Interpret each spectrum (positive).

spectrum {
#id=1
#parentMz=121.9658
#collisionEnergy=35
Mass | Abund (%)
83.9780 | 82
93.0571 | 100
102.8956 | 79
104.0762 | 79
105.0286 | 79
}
No confident match or formula. RT = 11.0 min

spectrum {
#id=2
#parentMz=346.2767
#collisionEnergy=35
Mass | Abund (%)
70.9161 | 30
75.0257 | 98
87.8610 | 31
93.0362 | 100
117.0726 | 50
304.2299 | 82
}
No annotation. RT = 10.8 min

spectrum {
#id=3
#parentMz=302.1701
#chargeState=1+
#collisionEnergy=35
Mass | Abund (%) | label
68.0492 | 11 | C4H6N+
86.0596 | 93 | C4H8NO+
86.0960 | 37 | C5H12N+
130.8286 | 10 | 
132.0650 | 32 | C5H10NO3+
143.1172 | 11 | C7H15N2O+
189.0862 | 100 | C7H13N2O4+
206.0417 | 9 | 
285.9943 | 10 | 
}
C13H24N3O5+; most likely C13H23N3O5 as [M+H]+. No structure assigned. Class: Carboxylic acids and derivatives. RT = 9.7 min.
Structure candidates for C13H23N3O5 [M+H]+, most likely first: 9% CC(C)CC(N)C(=O)N1CC(O)CC1C(=O)NCC(=O)O (in silico); 6% CCC(C)C(N)C(=O)N1CC(O)CC1C(=O)NCC(=O)O (in silico); 85% something else

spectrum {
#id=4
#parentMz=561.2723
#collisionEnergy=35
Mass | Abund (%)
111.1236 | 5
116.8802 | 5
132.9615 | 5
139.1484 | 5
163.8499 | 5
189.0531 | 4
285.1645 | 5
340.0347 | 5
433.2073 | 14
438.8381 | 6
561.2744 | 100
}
Unassigned. RT = 9.7 min

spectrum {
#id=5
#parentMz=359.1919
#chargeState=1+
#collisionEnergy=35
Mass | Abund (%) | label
86.0596 | 69 | C4H8NO+
86.0960 | 20 | C5H12N+
96.8602 | 9 | 
143.1172 | 15 | C7H15N2O+
173.0915 | 17 | C7H13N2O3+
189.0863 | 100 | C7H13N2O4+
285.2553 | 8 | 
}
C15H27N4O6+; most likely C15H26N4O6 as [M+H]+. No structure assigned. Class: Carboxylic acids and derivatives. RT = 10.0 min.
Structure candidates for C15H26N4O6 [M+H]+, most likely first: 10% CC(C)CC(NC(=O)CN)C(=O)N1CC(O)CC1C(=O)NCC(=O)O (in silico); 4% CCC(C)C(NC(=O)CN)C(=O)N1CC(O)CC1C(=O)NCC(=O)O (in silico); 86% something else

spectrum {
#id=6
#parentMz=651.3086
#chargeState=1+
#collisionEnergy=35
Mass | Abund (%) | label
92.0802 | 27 | 
96.0697 | 25 | 
321.7610 | 25 | 
376.0950 | 28 | 
453.2451 | 100 | C28H35ClFN2+
466.1925 | 71 | C28H30ClFNO2+
529.2785 | 26 | 
563.2448 | 35 | C33H37ClFN2O3+ (loss of C3H8N2O)
606.8420 | 30 | 
633.2958 | 46 | C36H43ClFN4O3+ (loss of H2O)
}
Level 4: C36H44ClFN4O4 | [M+H]+. RT = 9.7 min

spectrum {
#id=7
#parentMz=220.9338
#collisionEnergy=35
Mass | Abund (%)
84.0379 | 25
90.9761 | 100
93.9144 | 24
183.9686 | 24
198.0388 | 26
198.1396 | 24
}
No confident match or formula. RT = 10.5 min

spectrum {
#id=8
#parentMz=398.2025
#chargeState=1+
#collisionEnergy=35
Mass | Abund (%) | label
70.0647 | 70 | C4H8N+
73.9533 | 20 | 
86.0596 | 19 | C4H8NO+
111.9260 | 21 | 
131.0809 | 35 | C5H11N2O2+
141.8521 | 21 | 
171.0757 | 38 | C7H11N2O3+
183.9256 | 21 | 
228.1333 | 100 | C10H18N3O3+
234.1240 | 18 | C14H18O3+•
268.1275 | 24 | C12H18N3O4+
}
C17H28N5O6+; most likely C17H27N5O6 as [M+H]+. No structure assigned. Class: Carboxylic acids and derivatives. RT = 10.6 min

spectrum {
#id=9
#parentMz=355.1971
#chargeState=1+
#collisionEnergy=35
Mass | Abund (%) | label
70.0647 | 35 | C4H8N+
86.0596 | 13 | C4H8NO+
88.0753 | 9 | C4H10NO+
113.8936 | 8 | 
127.0859 | 16 | C6H11N2O+
143.0811 | 10 | C6H11N2O2+
162.1596 | 9 | C7H20N3O+
171.0759 | 11 | C7H11N2O3+
185.1279 | 100 | C9H17N2O2+
187.7816 | 9 | 
231.1864 | 8 | 
243.2827 | 9 | 
275.3251 | 9 | 
355.1976 | 10 | precursor
}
C16H27N4O5+; most likely C16H26N4O5 as [M+H]+. No structure assigned. Class: Carboxylic acids and derivatives. RT = 9.7 min.
Structure candidates for C16H26N4O5 [M+H]+, most likely first: 13% O=C(NCC(=O)N1CCCC1C(=O)N1CCOCC1)C1CC(O)CN1 (in silico); 87% something else

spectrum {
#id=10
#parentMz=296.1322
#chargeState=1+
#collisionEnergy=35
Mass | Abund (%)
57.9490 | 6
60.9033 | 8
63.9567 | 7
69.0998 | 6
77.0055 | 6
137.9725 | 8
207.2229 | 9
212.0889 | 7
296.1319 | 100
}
Unknown. RT = 10.1 min

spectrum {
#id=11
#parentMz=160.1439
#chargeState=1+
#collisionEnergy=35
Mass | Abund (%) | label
52.9423 | 10 | 
75.0256 | 17 | 
84.0804 | 100 | C5H10N+ (loss of C2H8N2O)
86.0958 | 10 | C5H12N+ (loss of C2H6N2O)
90.0648 | 8 | 
143.1173 | 15 | C7H15N2O+ (loss of NH3)
}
The ion is C7H18N3O+. RT = 11.4 min

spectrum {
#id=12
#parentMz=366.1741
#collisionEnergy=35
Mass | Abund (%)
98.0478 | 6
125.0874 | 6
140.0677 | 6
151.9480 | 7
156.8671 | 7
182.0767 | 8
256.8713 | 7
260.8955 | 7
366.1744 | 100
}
No annotation. RT = 9.9 min

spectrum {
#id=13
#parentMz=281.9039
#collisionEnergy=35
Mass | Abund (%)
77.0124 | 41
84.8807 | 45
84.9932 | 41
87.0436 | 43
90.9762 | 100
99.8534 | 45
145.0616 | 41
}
Unknown. RT = 10.1 min

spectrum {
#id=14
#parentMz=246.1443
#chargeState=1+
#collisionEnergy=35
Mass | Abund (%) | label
55.0539 | 9 | C4H7+
69.9273 | 6 | 
72.0804 | 100 | C4H10N+
76.0936 | 6 | 
143.1173 | 24 | C7H15N2O+
169.9706 | 6 | 
}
C10H20N3O4+; most likely C10H19N3O4 as [M+H]+. No structure assigned. RT = 9.5 min.
Structure candidates for C10H19N3O4 [M+H]+, most likely first: 11% Ala-Val-Gly, CC(N)C(=O)NC(C(=O)NCC(=O)O)C(C)C; 89% something else

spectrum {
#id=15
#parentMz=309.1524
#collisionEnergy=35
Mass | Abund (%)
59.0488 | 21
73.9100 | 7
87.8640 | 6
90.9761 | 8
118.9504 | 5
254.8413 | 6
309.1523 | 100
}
Unknown. RT = 9.6 min

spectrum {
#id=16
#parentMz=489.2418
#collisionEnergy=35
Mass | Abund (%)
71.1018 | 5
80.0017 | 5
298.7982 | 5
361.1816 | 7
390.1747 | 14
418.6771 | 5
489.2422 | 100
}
Not annotated. RT = 9.8 min

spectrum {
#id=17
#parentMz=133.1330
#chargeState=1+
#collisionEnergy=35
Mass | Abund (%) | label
57.0570 | 3 | 
70.0647 | 4 | C4H8N+ (loss of C2H9NO)
72.0804 | 100 | C4H10N+ (loss of C2H7NO)
}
The ion is C6H17N2O+. Class: Organonitrogen compounds. RT = 9.1 min

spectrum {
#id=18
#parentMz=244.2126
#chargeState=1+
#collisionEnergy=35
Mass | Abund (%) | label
70.0647 | 100 | C4H8N+
72.0804 | 28 | C4H10N+
78.8965 | 9 | 
86.0960 | 69 | C5H12N+
114.1020 | 27 | C5H12N3+
129.0004 | 10 | 
141.1017 | 12 | C7H13N2O+
141.1793 | 10 | 
154.1027 | 9 | 
155.1140 | 8 | 
156.1122 | 16 | C7H14N3O+ (loss of C4H12N2)
227.1854 | 12 | C11H23N4O+ (loss of NH3)
244.2122 | 60 | precursor
}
C11H26N5O+; most likely C11H25N5O as [M+H]+. No structure assigned. RT = 9.7 min.
Structure candidates for C11H25N5O [M+H]+, most likely first: 7% CC(C)CC(N)C(=O)NCCCCNC(=N)N (in silico); 6% CCC(C)C(N)C(=O)NCCCCNC(=N)N (in silico); 87% something else

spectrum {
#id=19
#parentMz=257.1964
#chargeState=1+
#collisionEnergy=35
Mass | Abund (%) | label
70.0647 | 100 | C4H8N+
78.1043 | 9 | 
84.0803 | 54 | C5H10N+
85.0899 | 8 | 
112.0863 | 24 | C5H10N3+
112.1418 | 11 | 
129.1016 | 52 | C6H13N2O+
160.1438 | 24 | C7H18N3O+ (loss of C5H7NO)
173.0717 | 9 | 
191.8093 | 8 | 
209.1970 | 10 | 
211.7894 | 9 | 
226.2652 | 12 | 
257.1960 | 26 | precursor
}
The ion is C12H25N4O2+. Class: Carboxylic acids and derivatives. RT = 10.9 min

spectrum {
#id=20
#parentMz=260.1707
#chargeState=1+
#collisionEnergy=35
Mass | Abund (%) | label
55.8963 | 14 | 
70.0647 | 39 | C4H8N+
98.0593 | 16 | C5H8NO+
114.0656 | 31 | C4H8N3O+
130.0857 | 47 | C6H12NO2+
148.9537 | 14 | 
172.1073 | 64 | C7H14N3O2+ (loss of C3H8N2O)
192.0793 | 14 | 
243.1441 | 28 | C10H19N4O3+ (loss of NH3)
260.1704 | 100 | precursor
}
C10H22N5O3+; most likely C10H21N5O3 as [M+H]+. No structure assigned. Class: Carboxylic acids and derivatives. RT = 10.1 min

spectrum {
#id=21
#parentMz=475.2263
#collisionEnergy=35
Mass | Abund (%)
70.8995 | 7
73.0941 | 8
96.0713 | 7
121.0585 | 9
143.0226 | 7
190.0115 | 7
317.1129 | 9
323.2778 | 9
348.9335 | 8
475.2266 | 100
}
No annotation. RT = 10.0 min

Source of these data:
Organism or sample type: Homo sapiens
MS platform: Obitrap ID-X Tribrid
Run details: clinical group: deceased body donor; material: tibial bone; decomposition stage: Skeletonised; time: 790 days post-mortem; method: HILIC, positive ESI, metabolomics
Title: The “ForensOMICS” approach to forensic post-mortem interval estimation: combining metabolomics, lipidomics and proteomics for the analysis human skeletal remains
